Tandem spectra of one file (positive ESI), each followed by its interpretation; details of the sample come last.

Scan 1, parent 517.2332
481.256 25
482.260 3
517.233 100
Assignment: Ion C27H39ClNaO6+, likely [M+Na]+ of C27H39ClO6; structure open. Retention time: 397 s.
Peak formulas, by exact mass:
517.233 C27H39ClNaO6+ precursor
481.256 C27H38NaO6+ (loss of HCl)

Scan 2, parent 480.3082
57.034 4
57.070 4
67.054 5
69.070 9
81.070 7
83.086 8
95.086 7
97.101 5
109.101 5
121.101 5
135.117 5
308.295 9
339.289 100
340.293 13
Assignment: Lipid: LPE 18:1 (C23H46NO7P, [M+H]+). Retention time: 387 s.
Peak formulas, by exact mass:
339.289 C21H39O3+
308.295 C20H38NO+
135.117 C10H15+
121.101 C9H13+
109.101 C8H13+
97.101 C7H13+
95.086 C7H11+
83.086 C6H11+
81.070 C6H9+
69.070 C5H9+
67.054 C5H7+

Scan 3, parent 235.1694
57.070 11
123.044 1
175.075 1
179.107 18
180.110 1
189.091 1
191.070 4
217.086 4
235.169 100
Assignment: Ion C15H23O2+, likely [M+H]+ of C15H22O2; structure open. Retention time: 399 s.
Peak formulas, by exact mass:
235.169 C15H23O2+ precursor
179.107 C11H15O2+ (loss of C4H8)
123.044 C7H7O2+
57.070 C4H9+
Candidates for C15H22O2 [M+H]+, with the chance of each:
37% 3,5-Ditert-butyl-4-hydroxybenzaldehyde, CC(C)(C)c1cc(C=O)cc(C(C)(C)C)c1O
19% 3,5-Di-tert-butylsalicylaldehyde, CC(C)(C)c1cc(C=O)c(O)c(C(C)(C)C)c1
4% 3,5-Di-tert-butylbenzoic acid, CC(C)(C)c1cc(C(=O)O)cc(C(C)(C)C)c1
40% not listed

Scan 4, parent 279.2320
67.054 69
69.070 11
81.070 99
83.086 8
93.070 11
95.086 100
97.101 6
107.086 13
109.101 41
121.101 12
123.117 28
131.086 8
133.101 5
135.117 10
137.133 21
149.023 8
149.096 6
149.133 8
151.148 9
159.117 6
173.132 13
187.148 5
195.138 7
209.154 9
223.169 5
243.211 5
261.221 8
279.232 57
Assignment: Composition C18H31O2+; not identified further. Retention time: 393 s.
Peak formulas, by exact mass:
279.232 C18H31O2+ precursor
261.221 C18H29O+ (loss of H2O)
243.211 C18H27+ (loss of 2 H2O)
223.169 C14H23O2+ (loss of C4H8)
209.154 C13H21O2+ (loss of C5H10)
195.138 C12H19O2+ (loss of C6H12)
151.148 C11H19+
149.133 C11H17+
149.096 C10H13O+
137.133 C10H17+
135.117 C10H15+
133.101 C10H13+
131.086 C10H11+
123.117 C9H15+
121.101 C9H13+
109.101 C8H13+
107.086 C8H11+
97.101 C7H13+
95.086 C7H11+
93.070 C7H9+
83.086 C6H11+
81.070 C6H9+
69.070 C5H9+
67.054 C5H7+

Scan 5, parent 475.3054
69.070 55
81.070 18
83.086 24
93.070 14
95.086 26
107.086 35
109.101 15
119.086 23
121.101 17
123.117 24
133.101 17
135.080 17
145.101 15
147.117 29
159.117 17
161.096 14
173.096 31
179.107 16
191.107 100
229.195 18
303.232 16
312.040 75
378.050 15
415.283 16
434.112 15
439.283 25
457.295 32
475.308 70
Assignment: Composition C28H43O6+; not identified further. Retention time: 389 s.
Peak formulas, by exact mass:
475.308 C28H43O6+ precursor
457.295 C28H41O5+ (loss of H2O)
439.283 C28H39O4+ (loss of 2 H2O)
415.283 C26H39O4+ (loss of C2H4O2)
303.232 C20H31O2+
229.195 C17H25+
191.107 C12H15O2+
179.107 C11H15O2+
173.096 C12H13O+
161.096 C11H13O+
159.117 C12H15+
147.117 C11H15+
145.101 C11H13+
135.080 C9H11O+
133.101 C10H13+
123.117 C9H15+
121.101 C9H13+
119.086 C9H11+
109.101 C8H13+
107.086 C8H11+
95.086 C7H11+
93.070 C7H9+
83.086 C6H11+
81.070 C6H9+
69.070 C5H9+

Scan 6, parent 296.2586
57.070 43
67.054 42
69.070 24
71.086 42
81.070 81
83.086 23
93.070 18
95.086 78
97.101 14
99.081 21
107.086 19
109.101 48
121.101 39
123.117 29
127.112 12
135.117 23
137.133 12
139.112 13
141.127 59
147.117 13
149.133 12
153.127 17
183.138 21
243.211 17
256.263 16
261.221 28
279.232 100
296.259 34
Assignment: Composition C18H34NO2+; not identified further. Retention time: 388 s.
Peak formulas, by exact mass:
296.259 C18H34NO2+ precursor
279.232 C18H31O2+ (loss of NH3)
261.221 C18H29O+ (loss of H2O + NH3)
243.211 C18H27+ (loss of 2 H2O + NH3)
183.138 C11H19O2+
153.127 C10H17O+
149.133 C11H17+
147.117 C11H15+
141.127 C9H17O+
139.112 C9H15O+
137.133 C10H17+
135.117 C10H15+
127.112 C8H15O+
123.117 C9H15+
121.101 C9H13+
109.101 C8H13+
107.086 C8H11+
99.081 C6H11O+
97.101 C7H13+
95.086 C7H11+
93.070 C7H9+
83.086 C6H11+
81.070 C6H9+
71.086 C5H11+
69.070 C5H9+
67.054 C5H7+
57.070 C4H9+

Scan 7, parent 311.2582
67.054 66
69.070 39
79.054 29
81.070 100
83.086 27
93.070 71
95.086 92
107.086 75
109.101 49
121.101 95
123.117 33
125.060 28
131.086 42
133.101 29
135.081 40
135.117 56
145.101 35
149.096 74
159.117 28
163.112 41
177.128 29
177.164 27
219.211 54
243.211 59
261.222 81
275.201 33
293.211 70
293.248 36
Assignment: Composition C19H35O3+; not identified further. Retention time: 388 s.
Peak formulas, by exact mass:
293.248 C19H33O2+ (loss of H2O)
261.222 C18H29O+ (loss of CH6O2)
243.211 C18H27+ (loss of CH8O3)
219.211 C16H27+ (loss of C3H8O3)
177.164 C13H21+
163.112 C11H15O+
159.117 C12H15+
149.096 C10H13O+
145.101 C11H13+
135.117 C10H15+
135.081 C9H11O+
133.101 C10H13+
131.086 C10H11+
125.060 C7H9O2+
123.117 C9H15+
121.101 C9H13+
109.101 C8H13+
107.086 C8H11+
95.086 C7H11+
93.070 C7H9+
83.086 C6H11+
81.070 C6H9+
79.054 C6H7+
69.070 C5H9+
67.054 C5H7+

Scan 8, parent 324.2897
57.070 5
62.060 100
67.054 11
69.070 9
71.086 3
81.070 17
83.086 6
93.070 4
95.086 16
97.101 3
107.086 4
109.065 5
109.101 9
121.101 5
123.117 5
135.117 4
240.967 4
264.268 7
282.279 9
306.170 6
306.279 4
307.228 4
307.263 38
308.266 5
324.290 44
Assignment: N-acylethanolamine; NAE 18:2; C20H37NO2; [M+H]+. The chain is known only by its carbons and double bonds. Retention time: 392 s.
Peak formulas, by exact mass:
324.290 C20H38NO2+ precursor
307.263 C20H35O2+ (loss of NH3)
282.279 C18H36NO+ (loss of C2H2O)
264.268 C18H34N+ (loss of C2H4O2)
135.117 C10H15+
123.117 C9H15+
121.101 C9H13+
109.101 C8H13+
109.065 C7H9O+
95.086 C7H11+
83.086 C6H11+
81.070 C6H9+
69.070 C5H9+
67.054 C5H7+
62.060 C2H8NO+
57.070 C4H9+

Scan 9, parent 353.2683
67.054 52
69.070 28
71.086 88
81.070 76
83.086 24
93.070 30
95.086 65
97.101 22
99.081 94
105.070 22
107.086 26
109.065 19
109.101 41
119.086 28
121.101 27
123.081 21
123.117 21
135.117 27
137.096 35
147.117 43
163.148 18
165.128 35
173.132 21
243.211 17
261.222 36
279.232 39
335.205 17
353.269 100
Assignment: Composition C21H37O4+; not identified further. Retention time: 389 s.
Peak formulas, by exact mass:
353.269 C21H37O4+ precursor
279.232 C18H31O2+ (loss of C3H6O2)
261.222 C18H29O+ (loss of C3H8O3)
243.211 C18H27+
173.132 C13H17+
165.128 C11H17O+
163.148 C12H19+
147.117 C11H15+
137.096 C9H13O+
135.117 C10H15+
123.117 C9H15+
123.081 C8H11O+
121.101 C9H13+
119.086 C9H11+
109.101 C8H13+
109.065 C7H9O+
107.086 C8H11+
105.070 C8H9+
99.081 C6H11O+
97.101 C7H13+
95.086 C7H11+
93.070 C7H9+
83.086 C6H11+
81.070 C6H9+
71.086 C5H11+
69.070 C5H9+
67.054 C5H7+

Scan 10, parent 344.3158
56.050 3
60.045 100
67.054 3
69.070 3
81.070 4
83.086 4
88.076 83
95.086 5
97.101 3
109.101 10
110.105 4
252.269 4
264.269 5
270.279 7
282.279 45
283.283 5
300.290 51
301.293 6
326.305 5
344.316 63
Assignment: Composition C20H42NO3+; not identified further. Retention time: 385 s.
Peak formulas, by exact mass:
344.316 C20H42NO3+ precursor
326.305 C20H40NO2+ (loss of H2O)
300.290 C18H38NO2+ (loss of C2H4O)
282.279 C18H36NO+ (loss of C2H6O2)
270.279 C17H36NO+ (loss of C3H6O2)
264.269 C18H34N+ (loss of C2H8O3)
252.269 C17H34N+ (loss of C3H8O3)
109.101 C8H13+
95.086 C7H11+
88.076 C4H10NO+
83.086 C6H11+
81.070 C6H9+
60.045 C2H6NO+

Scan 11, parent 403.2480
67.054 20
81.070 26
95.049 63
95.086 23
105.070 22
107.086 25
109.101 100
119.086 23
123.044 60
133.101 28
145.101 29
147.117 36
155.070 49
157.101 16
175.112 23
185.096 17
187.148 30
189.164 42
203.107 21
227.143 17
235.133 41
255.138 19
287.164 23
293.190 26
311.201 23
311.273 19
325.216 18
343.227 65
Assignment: Ion C24H35O5+, likely [M+H]+ of C24H34O5; structure open. Class: Prenol lipids. Retention time: 391 s.
Peak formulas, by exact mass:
343.227 C22H31O3+ (loss of C2H4O2)
325.216 C22H29O2+ (loss of C2H6O3)
311.201 C21H27O2+ (loss of C3H8O3)
293.190 C21H25O+
287.164 C18H23O3+
255.138 C17H19O2+
235.133 C14H19O3+
227.143 C16H19O+
203.107 C13H15O2+
189.164 C14H21+
187.148 C14H19+
185.096 C13H13O+
175.112 C12H15O+
157.101 C12H13+
155.070 C8H11O3+
147.117 C11H15+
145.101 C11H13+
133.101 C10H13+
123.044 C7H7O2+
119.086 C9H11+
109.101 C8H13+
107.086 C8H11+
105.070 C8H9+
95.086 C7H11+
95.049 C6H7O+
81.070 C6H9+
67.054 C5H7+

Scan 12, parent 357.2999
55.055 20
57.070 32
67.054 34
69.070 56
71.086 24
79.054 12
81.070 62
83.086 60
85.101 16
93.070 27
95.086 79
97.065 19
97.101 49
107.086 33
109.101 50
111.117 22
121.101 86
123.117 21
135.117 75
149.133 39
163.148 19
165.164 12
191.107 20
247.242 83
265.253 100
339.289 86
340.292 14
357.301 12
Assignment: MG 18:1, C21H40O4, [M+H]+ (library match). The chain is known only by its carbons and double bonds. Retention time: 383 s.
Peak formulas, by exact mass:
357.301 C21H41O4+ precursor
339.289 C21H39O3+ (loss of H2O)
265.253 C18H33O+ (loss of C3H8O3)
247.242 C18H31+
165.164 C12H21+
163.148 C12H19+
149.133 C11H17+
135.117 C10H15+
123.117 C9H15+
121.101 C9H13+
111.117 C8H15+
109.101 C8H13+
107.086 C8H11+
97.101 C7H13+
97.065 C6H9O+
95.086 C7H11+
93.070 C7H9+
85.101 C6H13+
83.086 C6H11+
81.070 C6H9+
79.054 C6H7+
71.086 C5H11+
69.070 C5H9+
67.054 C5H7+
57.070 C4H9+
55.055 C4H7+

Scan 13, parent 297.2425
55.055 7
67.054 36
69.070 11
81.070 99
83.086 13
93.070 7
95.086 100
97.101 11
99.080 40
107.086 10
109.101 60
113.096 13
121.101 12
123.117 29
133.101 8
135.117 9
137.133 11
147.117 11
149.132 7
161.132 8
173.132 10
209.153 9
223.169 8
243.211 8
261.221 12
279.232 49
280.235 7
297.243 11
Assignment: Composition C18H33O3+; not identified further. Retention time: 380 s.
Peak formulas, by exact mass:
297.243 C18H33O3+ precursor
279.232 C18H31O2+ (loss of H2O)
261.221 C18H29O+ (loss of 2 H2O)
243.211 C18H27+ (loss of 3 H2O)
223.169 C14H23O2+ (loss of C4H10O)
209.153 C13H21O2+ (loss of C5H12O)
161.132 C12H17+
149.132 C11H17+
147.117 C11H15+
137.133 C10H17+
135.117 C10H15+
133.101 C10H13+
123.117 C9H15+
121.101 C9H13+
113.096 C7H13O+
109.101 C8H13+
107.086 C8H11+
99.080 C6H11O+
97.101 C7H13+
95.086 C7H11+
93.070 C7H9+
83.086 C6H11+
81.070 C6H9+
69.070 C5H9+
67.054 C5H7+
55.055 C4H7+

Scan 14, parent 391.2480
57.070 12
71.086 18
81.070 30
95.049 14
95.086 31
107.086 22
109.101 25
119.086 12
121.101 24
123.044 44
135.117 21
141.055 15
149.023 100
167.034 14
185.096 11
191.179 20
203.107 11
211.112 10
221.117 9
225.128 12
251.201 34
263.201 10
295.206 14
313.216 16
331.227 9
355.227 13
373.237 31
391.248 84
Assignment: Composition C23H35O5+; not identified further. Retention time: 393 s.
Peak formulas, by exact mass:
391.248 C23H35O5+ precursor
373.237 C23H33O4+ (loss of H2O)
355.227 C23H31O3+ (loss of 2 H2O)
331.227 C21H31O3+ (loss of C2H4O2)
313.216 C21H29O2+ (loss of C2H6O3)
295.206 C21H27O+ (loss of C2H8O4)
263.201 C17H27O2+
251.201 C16H27O2+
221.117 C13H17O3+
211.112 C15H15O+
203.107 C13H15O2+
191.179 C14H23+
185.096 C13H13O+
167.034 C8H7O4+
149.023 C8H5O3+
141.055 C7H9O3+
135.117 C10H15+
123.044 C7H7O2+
121.101 C9H13+
119.086 C9H11+
109.101 C8H13+
107.086 C8H11+
95.086 C7H11+
95.049 C6H7O+
81.070 C6H9+
71.086 C5H11+
57.070 C4H9+

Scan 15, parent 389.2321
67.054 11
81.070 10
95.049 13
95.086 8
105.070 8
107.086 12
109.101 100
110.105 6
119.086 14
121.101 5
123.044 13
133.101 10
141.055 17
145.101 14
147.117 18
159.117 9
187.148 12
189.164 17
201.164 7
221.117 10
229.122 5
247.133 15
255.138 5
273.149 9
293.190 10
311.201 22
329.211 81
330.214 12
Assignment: Ion C23H33O5+, likely [M+H]+ of C23H32O5; structure open. Retention time: 379 s.
Peak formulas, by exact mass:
329.211 C21H29O3+ (loss of C2H4O2)
311.201 C21H27O2+ (loss of C2H6O3)
293.190 C21H25O+ (loss of C2H8O4)
273.149 C17H21O3+
255.138 C17H19O2+
247.133 C15H19O3+
229.122 C15H17O2+
221.117 C13H17O3+
201.164 C15H21+
189.164 C14H21+
187.148 C14H19+
159.117 C12H15+
147.117 C11H15+
145.101 C11H13+
141.055 C7H9O3+
133.101 C10H13+
123.044 C7H7O2+
121.101 C9H13+
119.086 C9H11+
109.101 C8H13+
107.086 C8H11+
105.070 C8H9+
95.086 C7H11+
95.049 C6H7O+
81.070 C6H9+
67.054 C5H7+
Candidates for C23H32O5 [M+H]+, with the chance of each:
11% Tricycloalternarene b, CC(=O)OCC(C)=CCCC(C)C1=CCC2(C)OC3=C(CC12)C(=O)C(O)CC3
4% CC(=O)OC(C)(C)C=CCC(C)C1=CCC2(C)OC3=C(CC12)C(=O)C(O)CC3 (in silico)
4% CC(=O)OCC(C)=CCCC(C)C1=CCC2(C)OC3=C(CC12)C(=O)CCC3O (in silico)
81% not listed

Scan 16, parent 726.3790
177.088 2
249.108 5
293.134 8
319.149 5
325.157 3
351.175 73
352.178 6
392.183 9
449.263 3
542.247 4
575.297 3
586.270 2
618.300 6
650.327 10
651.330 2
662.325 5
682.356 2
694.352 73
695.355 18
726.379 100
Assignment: Unknown. Retention time: 398 s.

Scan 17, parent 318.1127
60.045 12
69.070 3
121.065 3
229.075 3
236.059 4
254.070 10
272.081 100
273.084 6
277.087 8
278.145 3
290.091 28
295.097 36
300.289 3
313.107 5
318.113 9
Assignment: Not annotated. Retention time: 393 s.

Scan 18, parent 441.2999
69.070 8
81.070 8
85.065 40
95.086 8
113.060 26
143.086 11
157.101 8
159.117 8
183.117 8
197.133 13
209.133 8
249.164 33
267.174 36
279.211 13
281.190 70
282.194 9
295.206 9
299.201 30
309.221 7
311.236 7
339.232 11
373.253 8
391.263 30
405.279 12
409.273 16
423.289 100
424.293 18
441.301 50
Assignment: Composition C28H41O4+; not identified further. Retention time: 398 s.
Peak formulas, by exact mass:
441.301 C28H41O4+ precursor
423.289 C28H39O3+ (loss of H2O)
409.273 C27H37O3+ (loss of CH4O)
405.279 C28H37O2+ (loss of 2 H2O)
391.263 C27H35O2+ (loss of CH6O2)
373.253 C27H33O+ (loss of CH8O3)
339.232 C23H31O2+
311.236 C22H31O+
309.221 C22H29O+
299.201 C20H27O2+
295.206 C21H27O+
281.190 C20H25O+
279.211 C21H27+
267.174 C19H23O+
249.164 C19H21+
209.133 C16H17+
197.133 C15H17+
183.117 C14H15+
159.117 C12H15+
157.101 C12H13+
143.086 C11H11+
113.060 C6H9O2+
95.086 C7H11+
85.065 C5H9O+
81.070 C6H9+
69.070 C5H9+

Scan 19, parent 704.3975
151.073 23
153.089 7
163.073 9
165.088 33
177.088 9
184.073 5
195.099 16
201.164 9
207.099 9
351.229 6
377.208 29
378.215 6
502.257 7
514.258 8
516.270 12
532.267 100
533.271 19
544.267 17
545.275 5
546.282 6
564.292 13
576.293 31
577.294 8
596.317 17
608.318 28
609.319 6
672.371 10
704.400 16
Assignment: Not annotated. Retention time: 399 s.

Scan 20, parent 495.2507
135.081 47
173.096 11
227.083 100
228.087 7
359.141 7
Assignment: Ion C27H40ClO6+, likely [M+H]+ of C27H39ClO6; structure open. Class: Benzene and substituted derivatives. Retention time: 398 s.
Peak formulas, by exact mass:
227.083 C12H16ClO2+
173.096 C12H13O+
135.081 C9H11O+
Candidates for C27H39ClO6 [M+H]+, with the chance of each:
22% CCCCOCCOCC(O)COc1ccc(C(C)(C)c2ccc(OCC(O)CCl)cc2)cc1 (in silico)
78% not listed

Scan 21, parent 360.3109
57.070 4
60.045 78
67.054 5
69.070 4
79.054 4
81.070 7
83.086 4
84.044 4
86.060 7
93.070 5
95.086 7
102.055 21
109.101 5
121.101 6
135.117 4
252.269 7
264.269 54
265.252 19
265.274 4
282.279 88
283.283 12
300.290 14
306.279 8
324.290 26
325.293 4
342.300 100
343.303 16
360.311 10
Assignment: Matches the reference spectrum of Cer 20:0;O3: C20H41NO4, ion [M+H]+. Retention time: 394 s.
Peak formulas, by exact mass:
360.311 C20H42NO4+ precursor
342.300 C20H40NO3+ (loss of H2O)
324.290 C20H38NO2+ (loss of 2 H2O)
306.279 C20H36NO+ (loss of 3 H2O)
300.290 C18H38NO2+ (loss of C2H4O2)
282.279 C18H36NO+ (loss of C2H6O3)
265.252 C18H33O+ (loss of C2H9NO3)
264.269 C18H34N+ (loss of C2H8O4)
252.269 C17H34N+
135.117 C10H15+
121.101 C9H13+
109.101 C8H13+
102.055 C4H8NO2+
95.086 C7H11+
93.070 C7H9+
86.060 C4H8NO+
84.044 C4H6NO+
83.086 C6H11+
81.070 C6H9+
79.054 C6H7+
69.070 C5H9+
67.054 C5H7+
60.045 C2H6NO+
57.070 C4H9+

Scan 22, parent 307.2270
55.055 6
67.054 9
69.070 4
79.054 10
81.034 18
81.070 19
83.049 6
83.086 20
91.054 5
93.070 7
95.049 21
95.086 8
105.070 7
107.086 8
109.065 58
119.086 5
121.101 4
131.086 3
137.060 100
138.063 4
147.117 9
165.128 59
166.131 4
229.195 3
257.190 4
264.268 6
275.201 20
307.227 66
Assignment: Composition C19H31O3+; not identified further. Retention time: 394 s.
Peak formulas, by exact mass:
307.227 C19H31O3+ precursor
275.201 C18H27O2+ (loss of CH4O)
257.190 C18H25O+ (loss of CH6O2)
165.128 C11H17O+
147.117 C11H15+
137.060 C8H9O2+
119.086 C9H11+
109.065 C7H9O+
107.086 C8H11+
105.070 C8H9+
95.086 C7H11+
95.049 C6H7O+
93.070 C7H9+
91.054 C7H7+
83.086 C6H11+
83.049 C5H7O+
81.070 C6H9+
81.034 C5H5O+
79.054 C6H7+
69.070 C5H9+
67.054 C5H7+
55.055 C4H7+

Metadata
Source: Alternaria
MS platform: Q Exactive
Preparation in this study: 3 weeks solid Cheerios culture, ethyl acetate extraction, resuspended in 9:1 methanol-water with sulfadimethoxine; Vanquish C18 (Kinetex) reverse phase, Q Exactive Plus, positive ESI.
Extract: ethyl acetate
Method: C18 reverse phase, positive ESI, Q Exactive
Material: fungal culture extract
Time: 3 weeks
Project: Chemical and Genetic Fungal Diversity
MassIVE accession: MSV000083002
